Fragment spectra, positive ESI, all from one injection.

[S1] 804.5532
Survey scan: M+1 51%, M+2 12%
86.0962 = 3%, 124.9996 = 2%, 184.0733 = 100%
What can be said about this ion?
Lipid PC 38:7 (C46H78NO8P, [M+H]+); chains and positions are not fixed. Estimated probability 1.00. Observed at 7.6 min. Energy setting: 30.
Peaks:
- 184.0733 = C5H15NO4P+

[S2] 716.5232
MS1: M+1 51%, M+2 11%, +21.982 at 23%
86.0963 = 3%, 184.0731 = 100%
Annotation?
Ion formula C39H75NO8P+; adduct and structure open. Estimated probability 0.97. Observed at 7.6 min. Energy setting: 30.
Peaks:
- 184.0731 = C5H15NO4P+

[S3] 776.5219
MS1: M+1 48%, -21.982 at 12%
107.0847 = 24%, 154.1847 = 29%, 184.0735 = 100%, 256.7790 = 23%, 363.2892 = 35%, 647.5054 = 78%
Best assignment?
[M+H]+ of PC 36:7, C44H74NO8P (rule-based lipid annotation). Observed at 7.6 min. Energy setting: 30.
Peaks:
- 107.0847 = C8H11+
- 184.0735 = C5H15NO4P+
- 363.2892 = C23H39O3+

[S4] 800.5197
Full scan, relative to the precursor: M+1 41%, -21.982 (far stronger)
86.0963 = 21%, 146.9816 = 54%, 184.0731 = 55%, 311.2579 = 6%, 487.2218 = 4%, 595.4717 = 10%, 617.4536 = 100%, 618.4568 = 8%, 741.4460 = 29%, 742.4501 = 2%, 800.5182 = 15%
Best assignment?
Likely formula C44H76NO8P ([M+Na]+, ion C44H76NNaO8P+). Estimated probability 0.95. Observed at 7.6 min. Energy setting: 30.
Peaks:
- 86.0963 = C5H12N+
- 146.9816 = C2H5NaO4P+
- 311.2579 = C19H35O3+
- 595.4717 = C39H63O4+
- 741.4460 = C41H67NaO8P+ loss of C3H9N
- 800.5182 = C44H76NNaO8P+ (precursor)

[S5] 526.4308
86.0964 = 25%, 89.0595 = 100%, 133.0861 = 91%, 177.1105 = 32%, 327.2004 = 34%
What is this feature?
Ion formula C27H60NO8+; adduct and structure open. Estimated probability 0.99. Observed at 7.6 min. Energy setting: 30.
Peaks:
- 327.2004 = C14H31O8+

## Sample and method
Organism or sample type: Caenorhabditis elegans
Acquired on: Thermo Orbitrap ID-X Tribrid
Study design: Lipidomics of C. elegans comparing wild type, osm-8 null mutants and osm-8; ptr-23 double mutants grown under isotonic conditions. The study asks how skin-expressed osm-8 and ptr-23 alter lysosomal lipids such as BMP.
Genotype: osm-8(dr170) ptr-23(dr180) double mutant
Medium: NGM plates with OP50, 51 mM NaCl
Method: positive mode lipidomics, C18
Material: whole worms (day 1 adults)
Time: day 1 adult
Title: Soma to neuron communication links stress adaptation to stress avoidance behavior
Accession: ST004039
